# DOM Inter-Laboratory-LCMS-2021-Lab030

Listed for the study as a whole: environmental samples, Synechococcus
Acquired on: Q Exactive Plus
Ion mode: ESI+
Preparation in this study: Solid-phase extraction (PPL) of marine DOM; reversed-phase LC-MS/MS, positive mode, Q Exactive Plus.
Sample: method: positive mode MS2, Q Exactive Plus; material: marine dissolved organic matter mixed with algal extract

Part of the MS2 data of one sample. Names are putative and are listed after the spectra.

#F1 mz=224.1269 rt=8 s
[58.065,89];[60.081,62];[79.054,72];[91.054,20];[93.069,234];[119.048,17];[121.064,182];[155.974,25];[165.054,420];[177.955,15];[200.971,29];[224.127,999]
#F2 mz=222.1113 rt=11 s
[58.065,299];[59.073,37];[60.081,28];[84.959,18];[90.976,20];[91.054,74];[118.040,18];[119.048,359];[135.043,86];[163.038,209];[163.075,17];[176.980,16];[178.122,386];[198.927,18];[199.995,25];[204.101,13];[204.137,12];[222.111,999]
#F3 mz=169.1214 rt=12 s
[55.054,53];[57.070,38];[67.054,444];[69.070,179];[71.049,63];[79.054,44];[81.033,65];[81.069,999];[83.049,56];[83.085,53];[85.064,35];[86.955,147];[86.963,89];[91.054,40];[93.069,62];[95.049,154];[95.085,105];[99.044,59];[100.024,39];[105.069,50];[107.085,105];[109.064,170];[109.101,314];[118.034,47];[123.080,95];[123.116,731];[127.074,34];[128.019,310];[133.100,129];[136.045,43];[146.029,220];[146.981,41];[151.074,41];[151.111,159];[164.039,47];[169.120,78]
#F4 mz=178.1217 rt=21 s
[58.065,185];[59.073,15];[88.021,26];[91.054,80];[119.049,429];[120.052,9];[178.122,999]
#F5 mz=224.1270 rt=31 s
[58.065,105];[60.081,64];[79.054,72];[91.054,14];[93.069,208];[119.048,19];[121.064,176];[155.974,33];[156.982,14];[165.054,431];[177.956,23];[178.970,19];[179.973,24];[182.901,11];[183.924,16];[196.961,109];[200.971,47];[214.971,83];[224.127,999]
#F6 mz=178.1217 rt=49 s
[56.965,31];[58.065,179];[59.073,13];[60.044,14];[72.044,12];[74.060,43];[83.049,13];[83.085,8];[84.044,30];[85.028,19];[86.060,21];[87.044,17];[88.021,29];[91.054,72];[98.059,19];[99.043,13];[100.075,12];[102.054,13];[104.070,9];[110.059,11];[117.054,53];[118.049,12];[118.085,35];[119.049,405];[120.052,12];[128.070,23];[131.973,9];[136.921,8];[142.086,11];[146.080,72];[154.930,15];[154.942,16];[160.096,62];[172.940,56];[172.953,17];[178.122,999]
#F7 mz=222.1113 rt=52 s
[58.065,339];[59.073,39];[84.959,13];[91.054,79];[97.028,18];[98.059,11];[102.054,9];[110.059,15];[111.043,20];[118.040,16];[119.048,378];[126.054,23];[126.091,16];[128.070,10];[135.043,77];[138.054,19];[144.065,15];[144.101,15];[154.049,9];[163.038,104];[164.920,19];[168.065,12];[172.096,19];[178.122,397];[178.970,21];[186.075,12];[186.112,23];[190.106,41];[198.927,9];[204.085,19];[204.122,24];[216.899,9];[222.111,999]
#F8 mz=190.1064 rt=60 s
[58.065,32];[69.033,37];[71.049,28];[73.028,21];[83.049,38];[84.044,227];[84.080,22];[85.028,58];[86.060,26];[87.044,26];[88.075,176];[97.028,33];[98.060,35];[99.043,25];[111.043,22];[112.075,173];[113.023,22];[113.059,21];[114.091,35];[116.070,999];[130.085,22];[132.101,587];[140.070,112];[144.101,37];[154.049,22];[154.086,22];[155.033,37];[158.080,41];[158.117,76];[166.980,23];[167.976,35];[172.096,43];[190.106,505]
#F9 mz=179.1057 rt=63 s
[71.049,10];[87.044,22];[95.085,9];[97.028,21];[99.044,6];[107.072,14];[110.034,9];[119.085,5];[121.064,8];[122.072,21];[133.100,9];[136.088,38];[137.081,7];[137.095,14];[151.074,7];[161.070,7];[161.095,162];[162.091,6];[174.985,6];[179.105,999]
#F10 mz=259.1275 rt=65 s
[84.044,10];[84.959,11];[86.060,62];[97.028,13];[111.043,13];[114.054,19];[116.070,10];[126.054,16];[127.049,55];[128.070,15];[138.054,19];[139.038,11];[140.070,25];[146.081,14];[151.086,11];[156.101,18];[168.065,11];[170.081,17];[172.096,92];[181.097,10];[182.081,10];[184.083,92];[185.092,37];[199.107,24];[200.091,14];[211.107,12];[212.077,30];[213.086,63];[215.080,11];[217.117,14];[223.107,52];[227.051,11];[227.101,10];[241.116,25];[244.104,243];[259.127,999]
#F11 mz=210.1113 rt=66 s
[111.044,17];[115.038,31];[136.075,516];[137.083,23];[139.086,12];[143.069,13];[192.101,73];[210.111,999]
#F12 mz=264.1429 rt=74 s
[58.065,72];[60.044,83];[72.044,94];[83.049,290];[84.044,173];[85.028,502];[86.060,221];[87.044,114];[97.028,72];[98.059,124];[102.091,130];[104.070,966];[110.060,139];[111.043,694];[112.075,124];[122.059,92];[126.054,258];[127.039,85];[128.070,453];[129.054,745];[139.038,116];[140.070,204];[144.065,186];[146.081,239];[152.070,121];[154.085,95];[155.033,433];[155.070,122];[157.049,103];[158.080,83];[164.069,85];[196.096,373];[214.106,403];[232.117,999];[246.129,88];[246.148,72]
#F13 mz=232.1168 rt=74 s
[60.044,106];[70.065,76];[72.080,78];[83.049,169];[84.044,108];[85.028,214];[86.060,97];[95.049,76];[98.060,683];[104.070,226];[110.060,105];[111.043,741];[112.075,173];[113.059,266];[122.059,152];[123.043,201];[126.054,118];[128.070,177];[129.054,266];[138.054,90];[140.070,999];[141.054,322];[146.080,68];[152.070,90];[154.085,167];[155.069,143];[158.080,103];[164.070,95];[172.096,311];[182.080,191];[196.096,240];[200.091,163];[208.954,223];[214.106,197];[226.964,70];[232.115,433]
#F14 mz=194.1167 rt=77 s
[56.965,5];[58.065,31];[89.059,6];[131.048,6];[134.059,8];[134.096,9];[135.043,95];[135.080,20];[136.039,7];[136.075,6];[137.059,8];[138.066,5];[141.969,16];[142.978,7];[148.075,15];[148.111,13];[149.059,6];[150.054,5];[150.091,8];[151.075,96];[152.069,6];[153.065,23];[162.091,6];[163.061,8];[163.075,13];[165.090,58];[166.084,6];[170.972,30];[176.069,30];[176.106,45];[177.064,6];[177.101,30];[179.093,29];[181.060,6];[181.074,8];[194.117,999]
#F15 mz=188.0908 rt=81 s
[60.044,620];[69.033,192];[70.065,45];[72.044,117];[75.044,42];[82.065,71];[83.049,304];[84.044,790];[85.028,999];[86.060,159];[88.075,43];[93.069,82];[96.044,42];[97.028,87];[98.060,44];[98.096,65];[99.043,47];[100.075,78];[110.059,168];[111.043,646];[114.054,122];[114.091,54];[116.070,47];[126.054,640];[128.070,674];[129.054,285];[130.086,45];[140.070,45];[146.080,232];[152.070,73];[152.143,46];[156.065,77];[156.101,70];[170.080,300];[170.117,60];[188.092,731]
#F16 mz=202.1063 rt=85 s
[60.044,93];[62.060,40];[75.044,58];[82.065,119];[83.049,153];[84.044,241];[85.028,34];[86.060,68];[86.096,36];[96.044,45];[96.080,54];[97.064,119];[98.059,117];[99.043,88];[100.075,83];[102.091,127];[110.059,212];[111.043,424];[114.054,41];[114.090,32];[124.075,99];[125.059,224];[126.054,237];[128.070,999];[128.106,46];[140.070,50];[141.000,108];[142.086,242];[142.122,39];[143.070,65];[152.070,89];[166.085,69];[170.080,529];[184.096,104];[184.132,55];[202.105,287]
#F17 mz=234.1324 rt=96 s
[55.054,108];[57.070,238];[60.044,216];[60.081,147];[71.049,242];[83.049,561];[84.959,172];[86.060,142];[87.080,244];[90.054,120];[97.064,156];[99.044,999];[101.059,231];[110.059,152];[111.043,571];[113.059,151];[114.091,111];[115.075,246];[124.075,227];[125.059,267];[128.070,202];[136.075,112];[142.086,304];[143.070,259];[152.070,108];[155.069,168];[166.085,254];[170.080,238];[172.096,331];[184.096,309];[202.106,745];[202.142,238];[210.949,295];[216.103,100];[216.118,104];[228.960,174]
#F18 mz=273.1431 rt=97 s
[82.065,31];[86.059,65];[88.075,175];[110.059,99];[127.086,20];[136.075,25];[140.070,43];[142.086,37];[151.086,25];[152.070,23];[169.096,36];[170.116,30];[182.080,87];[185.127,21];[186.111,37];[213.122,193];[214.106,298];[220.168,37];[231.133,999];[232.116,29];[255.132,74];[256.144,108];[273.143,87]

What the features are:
F1 (224.1269): The ion is C12H18NO3+.
Peaks: 224.127: C12H18NO3+ (precursor); 165.054: C9H9O3+; 121.064: C8H9O+; 119.048: C8H7O+; 93.069: C7H9+; 91.054: C7H7+; 79.054: C6H7+; 60.081: C3H10N+; 58.065: C3H8N+
F2 (222.1113): The ion is C12H16NO3+. Confidence 1.00.
Candidates for C12H16NO3 [M]+, with the chance of each: C[N+](C)(C)CC(=O)c1ccc(C(=O)O)cc1 (in silico) 0.09; C[N+](C)(C)C(C(=O)O)C(=O)c1ccccc1 (in silico) 0.07; other 0.84
Peaks: 222.111: C12H16NO3+ (precursor); 178.122: C11H16NO+; 163.075: C10H11O2+; 163.038: C9H7O3+; 135.043: C8H7O2+; 119.048: C8H7O+; 91.054: C7H7+; 60.081: C3H10N+; 58.065: C3H8N+
F3 (169.1214): The ion is C10H17O2+.
Peaks: 169.120: C10H17O2+ (precursor); 151.111: C10H15O+; 133.100: C10H13+; 123.116: C9H15+; 123.080: C8H11O+; 109.101: C8H13+; 109.064: C7H9O+; 107.085: C8H11+; 105.069: C8H9+; 99.044: C5H7O2+; 95.085: C7H11+; 95.049: C6H7O+; 93.069: C7H9+; 83.085: C6H11+; 83.049: C5H7O+; 81.069: C6H9+; 81.033: C5H5O+; 79.054: C6H7+; 71.049: C4H7O+; 69.070: C5H9+; 67.054: C5H7+; 55.054: C4H7+
F4 (178.1217): The ion is C11H16NO+. Class: Benzene and substituted derivatives.
Peaks: 178.122: C11H16NO+ (precursor); 119.049: C8H7O+; 91.054: C7H7+; 58.065: C3H8N+
F5 (224.1270): The ion is C12H18NO3+. Confidence 1.00.
Peaks: 224.127: C12H18NO3+ (precursor); 165.054: C9H9O3+; 121.064: C8H9O+; 119.048: C8H7O+; 93.069: C7H9+; 79.054: C6H7+; 60.081: C3H10N+; 58.065: C3H8N+
F6 (178.1217): Likely formula C11H15NO ([M+H]+, ion C11H16NO+).
Peaks: 178.122: C11H16NO+ (precursor); 119.049: C8H7O+; 98.059: C5H8NO+; 91.054: C7H7+; 86.060: C4H8NO+; 84.044: C4H6NO+; 74.060: C3H8NO+; 58.065: C3H8N+
F7 (222.1113): The ion is C12H16NO3+.
Candidates for C12H16NO3 [M]+, with the chance of each: C[N+](C)(C)CC(=O)c1ccc(C(=O)O)cc1 (in silico) 0.09; C[N+](C)(C)C(C(=O)O)C(=O)c1ccccc1 (in silico) 0.07; other 0.84
Peaks: 222.111: C12H16NO3+ (precursor); 178.122: C11H16NO+; 172.096: C8H14NO3+; 163.038: C9H7O3+; 138.054: C7H8NO2+; 135.043: C8H7O2+; 126.091: C7H12NO+; 126.054: C6H8NO2+; 119.048: C8H7O+; 111.043: C6H7O2+; 97.028: C5H5O2+; 91.054: C7H7+; 58.065: C3H8N+
F8 (190.1064): The ion is C8H16NO4+. Confidence 1.00.
Peaks: 190.106: C8H16NO4+ (precursor); 172.096: C8H14NO3+; 158.080: C7H12NO3+; 140.070: C7H10NO2+; 132.101: C6H14NO2+; 116.070: C5H10NO2+; 112.075: C6H10NO+; 88.075: C4H10NO+; 85.028: C4H5O2+; 84.044: C4H6NO+
F9 (179.1057): Likely formula C11H14O2 ([M+H]+, ion C11H15O2+). Confidence 0.92.
Peaks: 179.105: C11H15O2+ (precursor); 161.095: C11H13O+; 151.074: C9H11O2+; 137.095: C9H13O+; 136.088: C9H12O+•; 133.100: C10H13+; 122.072: C8H10O+•; 121.064: C8H9O+; 97.028: C5H5O2+; 95.085: C7H11+; 87.044: C4H7O2+; 71.049: C4H7O+
F10 (259.1275): Likely formula C11H18N2O5 ([M+H]+, ion C11H19N2O5+). Confidence 0.97.
Peaks: 259.127: C11H19N2O5+ (precursor); 244.104: C10H16N2O5+•; 241.116: C11H17N2O4+; 227.101: C10H15N2O4+; 223.107: C11H15N2O3+; 217.117: C9H17N2O4+; 213.086: C9H13N2O4+; 212.077: C9H12N2O4+•; 211.107: C10H15N2O3+; 200.091: C9H14NO4+; 199.107: C9H15N2O3+; 185.092: C8H13N2O3+; 184.083: C8H12N2O3+•; 182.081: C9H12NO3+; 181.097: C9H13N2O2+; 172.096: C8H14NO3+; 170.081: C8H12NO3+; 168.065: C8H10NO3+; 156.101: C8H14NO2+; 151.086: C8H11N2O+; 146.081: C6H12NO3+; 140.070: C7H10NO2+; 139.038: C7H7O3+; 138.054: C7H8NO2+; 128.070: C6H10NO2+; 127.049: C5H7N2O2+; 126.054: C6H8NO2+; 116.070: C5H10NO2+; 114.054: C5H8NO2+; 111.043: C6H7O2+; 97.028: C5H5O2+; 86.060: C4H8NO+; 84.044: C4H6NO+
F11 (210.1113): The ion is C11H16NO3+.
Peaks: 210.111: C11H16NO3+ (precursor); 192.101: C11H14NO2+; 136.075: C8H10NO+; 115.038: C5H7O3+
F12 (264.1429): Likely formula C11H21NO6 ([M+H]+, ion C11H22NO6+). Class: Organooxygen compounds.
Peaks: 232.117: C10H18NO5+; 214.106: C10H16NO4+; 196.096: C10H14NO3+; 164.069: C9H10NO2+; 158.080: C7H12NO3+; 155.070: C8H11O3+; 154.085: C8H12NO2+; 152.070: C8H10NO2+; 146.081: C6H12NO3+; 144.065: C6H10NO3+; 140.070: C7H10NO2+; 139.038: C7H7O3+; 129.054: C6H9O3+; 128.070: C6H10NO2+; 127.039: C6H7O3+; 126.054: C6H8NO2+; 122.059: C7H8NO+; 112.075: C6H10NO+; 111.043: C6H7O2+; 110.060: C6H8NO+; 104.070: C4H10NO2+; 102.091: C5H12NO+; 98.059: C5H8NO+; 97.028: C5H5O2+; 87.044: C4H7O2+; 86.060: C4H8NO+; 85.028: C4H5O2+; 84.044: C4H6NO+; 83.049: C5H7O+; 72.044: C3H6NO+; 60.044: C2H6NO+; 58.065: C3H8N+
F13 (232.1168): The ion is C10H18NO5+. Confidence 1.00.
Peaks: 232.115: C10H18NO5+ (precursor); 214.106: C10H16NO4+; 200.091: C9H14NO4+; 196.096: C10H14NO3+; 182.080: C9H12NO3+; 172.096: C8H14NO3+; 164.070: C9H10NO2+; 158.080: C7H12NO3+; 155.069: C8H11O3+; 154.085: C8H12NO2+; 152.070: C8H10NO2+; 146.080: C6H12NO3+; 141.054: C7H9O3+; 140.070: C7H10NO2+; 138.054: C7H8NO2+; 129.054: C6H9O3+; 128.070: C6H10NO2+; 126.054: C6H8NO2+; 123.043: C7H7O2+; 122.059: C7H8NO+; 113.059: C6H9O2+; 112.075: C6H10NO+; 111.043: C6H7O2+; 110.060: C6H8NO+; 104.070: C4H10NO2+; 98.060: C5H8NO+; 95.049: C6H7O+; 86.060: C4H8NO+; 85.028: C4H5O2+; 84.044: C4H6NO+; 83.049: C5H7O+; 72.080: C4H10N+; 70.065: C4H8N+; 60.044: C2H6NO+
F14 (194.1167): The ion is C11H16NO2+.
Peaks: 194.117: C11H16NO2+ (precursor); 179.093: C10H13NO2+•; 176.106: C11H14NO+; 165.090: C10H13O2+; 163.075: C10H11O2+; 162.091: C10H12NO+; 152.069: C8H10NO2+; 151.075: C9H11O2+; 150.091: C9H12NO+; 150.054: C8H8NO2+; 149.059: C9H9O2+; 148.111: C10H14N+; 148.075: C9H10NO+; 137.059: C8H9O2+; 136.075: C8H10NO+; 136.039: C7H6NO2+; 135.080: C9H11O+; 135.043: C8H7O2+; 134.096: C9H12N+; 134.059: C8H8NO+; 131.048: C9H7O+; 58.065: C3H8N+
F15 (188.0908): The ion is C8H14NO4+. May be an in-source fragment.
Peaks: 188.092: C8H14NO4+ (precursor); 170.080: C8H12NO3+; 156.065: C7H10NO3+; 152.070: C8H10NO2+; 146.080: C6H12NO3+; 140.070: C7H10NO2+; 130.086: C6H12NO2+; 129.054: C6H9O3+; 128.070: C6H10NO2+; 126.054: C6H8NO2+; 116.070: C5H10NO2+; 114.091: C6H12NO+; 114.054: C5H8NO2+; 111.043: C6H7O2+; 110.059: C6H8NO+; 100.075: C5H10NO+; 99.043: C5H7O2+; 98.096: C6H12N+; 98.060: C5H8NO+; 97.028: C5H5O2+; 96.044: C5H6NO+; 93.069: C7H9+; 88.075: C4H10NO+; 86.060: C4H8NO+; 85.028: C4H5O2+; 84.044: C4H6NO+; 83.049: C5H7O+; 82.065: C5H8N+; 75.044: C3H7O2+; 72.044: C3H6NO+; 70.065: C4H8N+; 69.033: C4H5O+; 60.044: C2H6NO+
F16 (202.1063): The ion is C9H16NO4+. May be an in-source fragment. Confidence 1.00.
Peaks: 202.105: C9H16NO4+ (precursor); 184.096: C9H14NO3+; 170.080: C8H12NO3+; 166.085: C9H12NO2+; 152.070: C8H10NO2+; 143.070: C7H11O3+; 142.086: C7H12NO2+; 140.070: C7H10NO2+; 128.106: C7H14NO+; 128.070: C6H10NO2+; 126.054: C6H8NO2+; 125.059: C7H9O2+; 124.075: C7H10NO+; 114.054: C5H8NO2+; 111.043: C6H7O2+; 110.059: C6H8NO+; 102.091: C5H12NO+; 100.075: C5H10NO+; 99.043: C5H7O2+; 98.059: C5H8NO+; 97.064: C6H9O+; 96.080: C6H10N+; 96.044: C5H6NO+; 86.060: C4H8NO+; 84.044: C4H6NO+; 83.049: C5H7O+; 82.065: C5H8N+; 75.044: C3H7O2+; 60.044: C2H6NO+
F17 (234.1324): Likely formula C10H19NO5 ([M+H]+, ion C10H20NO5+).
Peaks: 202.106: C9H16NO4+; 184.096: C9H14NO3+; 172.096: C8H14NO3+; 170.080: C8H12NO3+; 166.085: C9H12NO2+; 155.069: C8H11O3+; 152.070: C8H10NO2+; 143.070: C7H11O3+; 142.086: C7H12NO2+; 136.075: C8H10NO+; 128.070: C6H10NO2+; 125.059: C7H9O2+; 124.075: C7H10NO+; 115.075: C6H11O2+; 114.091: C6H12NO+; 113.059: C6H9O2+; 111.043: C6H7O2+; 110.059: C6H8NO+; 101.059: C5H9O2+; 99.044: C5H7O2+; 97.064: C6H9O+; 90.054: C3H8NO2+; 87.080: C5H11O+; 86.060: C4H8NO+; 83.049: C5H7O+; 71.049: C4H7O+; 60.081: C3H10N+; 60.044: C2H6NO+; 57.070: C4H9+; 55.054: C4H7+
F18 (273.1431): The ion is C12H21N2O5+.
Peaks: 273.143: C12H21N2O5+ (precursor); 255.132: C12H19N2O4+; 231.133: C10H19N2O4+; 214.106: C10H16NO4+; 213.122: C10H17N2O3+; 182.080: C9H12NO3+; 140.070: C7H10NO2+; 110.059: C6H8NO+; 88.075: C4H10NO+; 86.059: C4H8NO+
